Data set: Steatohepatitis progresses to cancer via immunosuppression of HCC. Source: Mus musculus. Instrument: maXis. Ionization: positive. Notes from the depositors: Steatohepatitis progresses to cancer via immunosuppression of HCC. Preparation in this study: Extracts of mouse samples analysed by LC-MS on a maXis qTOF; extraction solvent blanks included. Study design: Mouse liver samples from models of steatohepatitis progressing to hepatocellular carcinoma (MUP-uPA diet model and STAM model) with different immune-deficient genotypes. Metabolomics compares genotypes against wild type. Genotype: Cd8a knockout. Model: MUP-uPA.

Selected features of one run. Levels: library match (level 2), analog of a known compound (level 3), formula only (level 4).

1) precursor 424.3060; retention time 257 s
422.2701 28
422.2305 15
408.2754 17 C23H38NO5+ (loss of CH4)
407.2805 58 C24H39O5+ (loss of NH3)
405.2675 29
390.2699 19 C23H36NO4+ (loss of CH6O)
389.2703 43 C24H37O4+ (loss of H2O + NH3)
387.2514 48
371.2610 100 C24H35O3+ (loss of 2 H2O + NH3)
369.2448 51
354.2536 24
353.2496 89 C24H33O2+ (loss of H9NO3)
351.2311 17
297.1398 44
271.2052 20
270.1998 31
253.1957 21
252.1881 16
211.1489 21 C16H19+
205.1315 21
183.1205 18
133.1020 23 C10H13+
-> Composition C24H42NO5+; not identified further. Class: Steroids and steroid derivatives. Estimated probability 0.98.

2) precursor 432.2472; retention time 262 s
432.2471 100 C21H35N3NaO5+ precursor
430.2953 13
430.2243 4
430.1885 3
412.2846 3
412.2264 3
336.1997 3
335.1983 19
317.2058 3
314.1490 2 C15H21N3NaO3+
301.1900 3
289.1928 8
236.1295 5
234.1517 2 C14H20NO2+
228.1077 3
207.1312 3
173.1324 2
161.1343 2 C12H17+
158.0295 2
156.0822 2 C11H10N+
131.0869 2 C10H11+
126.1284 4 C8H16N+
-> Likely formula C21H35N3O5 ([M+Na]+, ion C21H35N3NaO5+). Another ion of the same compound would help confirm this. Estimated probability 0.92.

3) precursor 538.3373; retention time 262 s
538.3428 48 C29H48NO8+ precursor
536.3571 34
535.3665 12
535.3356 10
535.2880 12
520.3292 31 C29H46NO7+ (loss of H2O)
518.3289 9
503.3153 24
502.3190 100 C29H44NO6+ (loss of 2 H2O)
484.3073 24 C29H42NO5+ (loss of 3 H2O)
355.2643 17 C24H35O2+
338.2575 8
337.2552 24
213.1717 8
213.1262 15 C15H17O+
211.1499 9 C16H19+
199.1482 8 C15H19+
159.1198 12
148.0617 54 C5H10NO4+
145.1043 9
130.0513 16 C5H8NO3+
84.0450 11 C4H6NO+
-> Composition C29H48NO8+; not identified further. Estimated probability 0.94.

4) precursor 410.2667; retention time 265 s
410.2660 19 C21H36N3O5+ precursor
408.3138 4
408.2797 6
391.2476 6
390.2750 8
373.2856 4
372.2655 10
355.2658 8
354.2589 8
353.2538 4
297.2099 4
296.2062 15
295.2041 100 C16H27N2O3+
279.2366 4
275.2017 8 C18H27O2+
267.2098 14
197.1376 11
196.1363 98 C11H18NO2+
190.1437 7 C9H20NO3+
173.1210 5
168.1406 40 C10H18NO+
116.0718 15 C5H10NO2+
-> Likely formula C21H35N3O5 ([M+H]+, ion C21H36N3O5+). Class: Carboxylic acids and derivatives. Estimated probability 0.96.

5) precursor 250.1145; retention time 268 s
250.1144 100 C11H16N5S+ precursor
194.0499 4 C7H8N5S+ (loss of C4H8)
184.0467 2
183.0548 6
182.0518 55 C6H8N5S+ (loss of C5H8)
167.0278 2
165.0280 4
134.0489 7
-> Likely formula C11H15N5S ([M+H]+, ion C11H16N5S+). Estimated probability 0.95.
Possible structures for C11H15N5S [M+H]+ (probability): N-(3-methylbut-2-enyl)-2-methylsulfanyl-7H-purin-6-amine, CSc1nc(NCC=C(C)C)c2[nH]cnc2n1 (0.34); none of these (0.66)

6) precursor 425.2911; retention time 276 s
425.2890 20 C24H41O6+ precursor
423.2815 10
408.2889 11
407.2807 31 C24H39O5+ (loss of H2O)
390.2768 15
389.2706 73 C24H37O4+ (loss of 2 H2O)
387.2550 16
373.2752 10
372.2616 28
371.2608 100 C24H35O3+ (loss of 3 H2O)
369.2430 30
354.2456 12
353.2489 46 C24H33O2+ (loss of H8O4)
351.2338 12
325.2597 12
259.1714 12
227.1811 10 C17H23+
223.1501 10 C17H19+
211.1502 12 C16H19+
173.1326 9 C13H17+
171.1182 11 C13H15+
147.1178 11 C11H15+
-> Likely formula C24H40O6 ([M+H]+, ion C24H41O6+). Class: Steroids and steroid derivatives. Estimated probability 0.94.

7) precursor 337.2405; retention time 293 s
337.2411 39 C20H33O4+ precursor
321.1303 25
320.2247 14
319.2305 89 C20H31O3+ (loss of H2O)
317.2142 14
317.1917 11
302.2247 13
301.2166 100 C20H29O2+ (loss of 2 H2O)
283.2130 17
265.2204 20 C17H29O2+ (loss of C3H4O2)
259.2069 20 C18H27O+ (loss of C2H6O3)
215.1804 16 C16H23+
201.1303 18
187.1152 12
175.1474 11 C13H19+
169.1022 25 C13H13+
161.0987 12 C11H13O+
157.1031 13 C12H13+
146.1136 15
133.1027 12 C10H13+
131.0855 14 C10H11+
115.0391 22 C5H7O3+
-> Composition C20H33O4+; not identified further. Estimated probability 1.00.
Possible structures (probability): dinoprost, CCCCCC(O)C=CC1C(O)CC(O)C1CC=CCCCC(=O)O as [M+H-H2O]+ (0.30); PGB1, CCCCCC(O)C=CC1=C(CCCCCCC(=O)O)C(=O)CC1 as [M+H]+ (0.08); none of these (0.62)

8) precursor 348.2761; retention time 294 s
346.2420 18
346.1795 13
296.2314 29
295.2293 100 C18H31O3+ (loss of 2 H2O + NH3)
278.2133 11 C17H28NO2+ (loss of CH10O3)
277.2179 53 C18H29O2+ (loss of H9NO3)
251.1908 11
213.1533 45
190.1468 21 C9H20NO3+
190.1142 18
189.1155 25
173.1182 68 C9H17O3+
171.1062 20
171.0726 12
167.1485 13
155.1066 46 C9H15O2+
149.1349 14 C11H17+
125.0990 24
119.0892 15
109.1012 28 C8H13+
107.0879 12 C8H11+
93.0700 13 C7H9+
-> Composition C18H38NO5+; not identified further. Estimated probability 0.97.

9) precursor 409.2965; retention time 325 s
407.2814 15
391.2872 10 C24H39O4+ (loss of H2O)
390.2757 9
389.2716 25
374.2780 22
373.2749 100 C24H37O3+ (loss of 2 H2O)
372.2674 11
371.2587 60
356.2670 19
355.2646 96 C24H35O2+ (loss of 3 H2O)
354.2521 11
353.2494 48
343.2648 6 C23H35O2+ (loss of CH6O3)
337.2526 10 C24H33O+ (loss of H8O4)
335.2387 11
213.1678 8
185.1346 8 C14H17+
161.1338 8 C12H17+
159.1181 18 C12H15+
147.1174 9 C11H15+
135.1174 8 C10H15+
133.1039 9
-> Composition C24H41O5+; not identified further. Estimated probability 1.00.

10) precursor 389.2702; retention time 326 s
389.2722 43 C24H37O4+ precursor
387.2569 14
387.1750 9
373.2759 31
372.2628 21
371.2603 68 C24H35O3+ (loss of H2O)
356.2669 17
355.2631 60
354.2486 9
353.2489 100 C24H33O2+ (loss of 2 H2O)
337.2452 9
335.2397 16 C24H31O+ (loss of 3 H2O)
239.1814 9 C18H23+
211.1478 10 C16H19+
199.1506 11 C15H19+
177.1295 9 C12H17O+
159.1171 15 C12H15+
147.1189 9 C11H15+
145.1034 10 C11H13+
131.0874 10 C10H11+
121.1038 10
119.0881 12 C9H11+
-> Composition C24H37O4+; not identified further. Estimated probability 1.00.

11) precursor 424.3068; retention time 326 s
424.3044 42 C24H42NO5+ precursor
407.2804 19 C24H39O5+ (loss of NH3)
406.2658 23
405.2638 32
390.2717 8
389.2679 44 C24H37O4+ (loss of H2O + NH3)
387.2523 13
373.2737 24
372.2626 28
371.2600 100 C24H35O3+ (loss of 2 H2O + NH3)
369.2443 10
355.2644 16
354.2527 24
353.2507 98 C24H33O2+ (loss of H9NO3)
351.2384 9
341.2499 9 C23H33O2+ (loss of CH9NO3)
245.1572 9
223.1477 8 C17H19+
211.1499 10 C16H19+
171.1202 9
147.1208 11
145.1015 9 C11H13+
-> Composition C24H42NO5+; not identified further. Estimated probability 0.99.
Possible structures for C24H38O5 [M+NH4]+ (probability): 3-alpha-7-beta-12-keto, CC(CCC(=O)O)C1CCC2C3C(O)CC4CC(O)CCC4(C)C3CC(=O)C12C (0.10); 7-Ketodeoxycholic acid, CC(CCC(=O)O)C1CCC2C3C(=O)CC4CC(O)CCC4(C)C3CC(O)C12C (0.07); 3beta,7alpha,12alpha-Trihydroxychol-5-en-24-oic Acid, CC(CCC(=O)O)C1CCC2C3C(O)C=C4CC(O)CCC4(C)C3CC(O)C12C (0.05); none of these (0.78)

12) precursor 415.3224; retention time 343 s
415.3232 69 C27H43O3+ precursor
413.3021 22
399.3139 10
398.3111 26
397.3108 100 C27H41O2+ (loss of H2O)
395.2897 9
358.2845 14
357.2839 23 C24H37O2+ (loss of C3H6O)
355.2695 10
321.2562 9 C24H33+ (loss of C3H10O3)
301.2237 9
289.2186 10 C19H29O2+
275.2066 8
229.1957 10 C17H25+
227.1794 22 C17H23+
185.1331 8 C14H17+
181.1242 8 C11H17O2+
161.1352 8 C12H17+
147.1185 13 C11H15+
135.1181 15 C10H15+
133.1033 9 C10H13+
119.0838 12
-> Composition C27H43O3+; not identified further. Estimated probability 0.99.

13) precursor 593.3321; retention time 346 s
593.3354 32 C33H45N4O6+ precursor
591.3936 5
591.3193 10
470.2635 5 C26H36N3O5+
468.2495 8 C26H34N3O5+
344.1782 10 C22H22N3O+
343.1691 11
305.1841 5
304.1760 13
303.1720 73 C17H23N2O3+
302.1562 3
301.1586 15
279.2329 3
181.1086 10
180.1040 100 C10H14NO2+
124.0765 7 C7H10NO+
-> Likely formula C33H44N4O6 ([M+H]+, ion C33H45N4O6+). Estimated probability 0.96.
Possible structures for C33H44N4O6 [M+H]+ (probability): Urobilinogen, CCC1=C(C)C(Cc2[nH]c(Cc3[nH]c(CC4NC(=O)C(C)=C4CC)c(C)c3CCC(=O)O)c(CCC(=O)O)c2C)NC1=O (0.47); CCC1=C(C)C(Cc2[nH]c(Cc3[nH]c(CC4NC(=O)C(CC)=C4C)c(C)c3CCC(=O)O)c(CCC(=O)O)c2C)NC1=O (0.14); none of these (0.39)

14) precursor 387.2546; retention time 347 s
387.2539 100 C24H35O4+ precursor
385.2776 5
373.2747 11
371.2584 11
370.2510 12
369.2446 51 C24H33O3+ (loss of H2O)
355.2613 12
351.2329 9 C24H31O2+ (loss of 2 H2O)
311.2007 13 C21H27O2+ (loss of C3H8O2)
293.1962 5
227.1454 7 C16H19O+
211.1465 8
210.1425 8
197.1355 6 C15H17+
195.1180 6 C15H15+
183.1221 8
173.1345 5 C13H17+
171.1185 5 C13H15+
157.1048 6
155.0875 5 C12H11+
149.1329 6 C11H17+
131.0860 5 C10H11+
-> Composition C24H35O4+; not identified further. Estimated probability 1.00.

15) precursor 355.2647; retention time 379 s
355.2662 100 C24H35O2+ precursor
339.2675 4
337.2555 6 C24H33O+ (loss of H2O)
310.2592 15
309.2597 59 C23H33+ (loss of CH2O2)
245.1505 5
227.1808 6 C17H23+
201.1651 4 C15H21+
199.1511 9 C15H19+
187.1534 5
181.1209 5
173.1387 5
169.1013 5 C13H13+
163.1472 5 C12H19+
159.1190 7 C12H15+
149.1359 5
147.1186 10 C11H15+
145.1040 22
135.1167 7 C10H15+
133.1053 6
119.0874 4 C9H11+
95.0859 6 C7H11+
-> Composition C24H35O2+; not identified further. Estimated probability 1.00.

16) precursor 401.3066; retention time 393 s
401.3061 100 C26H41O3+ precursor
384.2998 25
383.2960 99 C26H39O2+ (loss of H2O)
371.2977 14 C25H39O2+ (loss of CH2O)
367.2481 10
355.2645 28 C24H35O2+ (loss of C2H6O)
337.2540 49 C24H33O+ (loss of C2H8O2)
319.2467 8 C24H31+ (loss of C2H10O3)
293.2116 10 C18H29O3+
213.1641 18 C16H21+
209.1546 9 C13H21O2+
199.1496 14 C15H19+
185.1351 12 C14H17+
177.1302 9 C12H17O+
173.1332 13 C13H17+
161.1344 8 C12H17+
159.1189 21 C12H15+
147.1177 16 C11H15+
145.1038 15 C11H13+
135.1169 12 C10H15+
129.0929 10 C7H13O2+
101.0588 10 C5H9O2+
-> Composition C26H41O3+; not identified further. Estimated probability 1.00.

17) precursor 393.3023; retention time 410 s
391.2015 11
375.2867 13
358.2852 22
357.2822 100 C24H37O2+ (loss of 2 H2O)
339.2679 11 C24H35O+ (loss of 3 H2O)
221.1541 11 C14H21O2+
215.1828 11 C16H23+
206.1629 10
201.1613 13
186.1449 14
184.0857 8
168.0731 7
161.1342 10 C12H17+
161.0934 7
149.1009 8
147.1190 11 C11H15+
144.0160 9
121.1000 8 C9H13+
115.0853 8
110.1050 16
107.0877 7 C8H11+
107.0487 7 C7H7O+
-> Composition C24H41O4+; not identified further. Estimated probability 0.97.
Possible structures for C24H40O4 [M+H]+ (probability): Hyodeoxycholic acid, CC(CCC(=O)O)C1CCC2C3CC(O)C4CC(O)CCC4(C)C3CCC12C (0.10); Deoxycholic acid, CC(CCC(=O)O)C1CCC2C3CCC4CC(O)CCC4(C)C3CC(O)C12C (0.04); none of these (0.86)

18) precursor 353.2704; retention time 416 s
353.2664 76 C21H37O4+ precursor
339.2707 19
335.2598 29 C21H35O3+ (loss of H2O)
301.2214 23 C20H29O2+ (loss of CH8O2)
261.2216 100 C18H29O+ (loss of C3H8O3)
233.2249 20 C17H29+
201.1669 23
175.1512 24
173.1337 22 C13H17+
163.1488 35 C12H19+
161.1331 27 C12H17+
159.1177 44 C12H15+
147.1154 25
137.1339 34 C10H17+
136.9321 21
135.1190 52 C10H15+
133.1020 41 C10H13+
131.0811 22
123.1166 26 C9H15+
121.1004 43 C9H13+
119.0828 22
95.0850 29 C7H11+
-> Composition C21H37O4+; not identified further. Estimated probability 0.92.

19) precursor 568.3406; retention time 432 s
568.3406 50 C30H51NO7P+ precursor
566.3229 13
507.2474 3
386.2764 3
385.2748 10
185.0781 6
184.0755 100
173.0229 3
146.9830 5
125.0007 9 C2H6O4P+
88.0390 3
86.0973 4
-> Composition C30H51NO7P+; not identified further. Estimated probability 0.99.

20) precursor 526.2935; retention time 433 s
526.2934 100 C27H45NO7P+ precursor
524.3713 4
524.2769 9
523.3492 5
509.2847 3
508.2846 16 C27H43NO6P+ (loss of H2O)
481.2304 3
386.2791 19
385.2764 94 C25H37O3+
385.2248 3
354.2802 5
93.0706 3
-> lysophosphatidylethanolamine; LPE 22:6; C27H44NO7P; [M+H]+.

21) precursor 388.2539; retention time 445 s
388.2541 67 C20H38NO4S+ precursor
386.3346 5
371.2917 3
355.2936 3
353.2689 6
352.2561 4
351.2551 7
279.2324 5 C18H31O2+
277.2219 4 C15H33O2S+
264.2458 4
263.2403 23 C18H31O+
245.2312 8 C15H33S+
147.1176 8 C11H15+
133.1027 5 C10H13+
127.0246 3
126.0228 100 C2H8NO3S+
123.1166 7 C9H15+
121.1006 5 C9H13+
109.1019 7 C8H13+
95.0835 6
83.0874 3
81.0697 8 C6H9+
-> Composition C20H38NO4S+; not identified further. Estimated probability 0.99.

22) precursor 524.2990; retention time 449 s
524.2969 6 C24H47NO9P+ precursor
522.3477 8
521.3422 12
507.3667 3
387.2917 7
385.2675 3
340.2931 16
339.2915 100 C21H39O3+
265.2533 4 C18H33O+
236.0660 3
184.0759 12
135.1153 4
121.1028 6 C9H13+
104.1071 8 C5H14NO+
86.0985 4
-> Likely formula C24H46NO9P ([M+H]+, ion C24H47NO9P+). Class: Glycerophospholipids. Estimated probability 0.94.

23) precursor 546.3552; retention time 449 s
546.3582 47 C28H53NO7P+ precursor
544.3393 16
543.4093 3
363.2935 6 C23H39O3+
185.0784 5
184.0752 100
125.0017 5 C2H6O4P+
104.1070 4
86.0980 4 C5H12N+
-> Lipid: LPC 20:3 (C28H52NO7P, [M+H]+).

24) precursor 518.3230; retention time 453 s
518.3225 100 C24H50NNaO7P+ precursor
516.3163 3
515.8171 5
515.3154 13
500.3323 2
460.2539 10
459.2500 56 C21H41NaO7P+ (loss of C3H9N)
314.2808 2
313.2752 9 C19H37O3+
184.0753 12
146.9836 7
105.1102 2
104.1075 26 C5H14NO+
86.0970 4 C5H12N+
-> Tentative: LPC 16:0 (C24H50NO7P, [M+Na]+).

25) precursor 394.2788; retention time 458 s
379.3093 26
341.6787 12
273.2584 20 C20H33+
191.1905 28
177.1668 23 C13H21+
163.1469 33
149.1352 51 C11H17+
137.1357 35
135.1178 32 C10H15+
124.0244 17
123.1194 49 C9H15+
122.1024 12
122.0281 100 C3H8NO2S+
121.1024 42 C9H13+
109.1027 48 C8H13+
107.0907 22
105.0031 13
95.0841 62
93.0703 12 C7H9+
85.0265 12
83.0844 18 C6H11+
81.0685 29 C6H9+
-> Likely formula C23H39NO2S ([M+H]+, ion C23H40NO2S+). Estimated probability 0.95.
Possible structures for C23H39NO2S [M+H]+ (probability): S-geranylgeranyl-cysteine, CC(C)=CCCC(C)=CCCC(C)=CCCC(C)=CCSCC(N)C(=O)O (0.45); CC(C)=CCCC(C)=CCC(C=C(C)CCC=C(C)C)SCC(N)C(=O)O (0.06); CC(C)=CCCC(C)=CCCC(C)=CCCC(C)=CCNC(CS)C(=O)O (0.06); none of these (0.43)
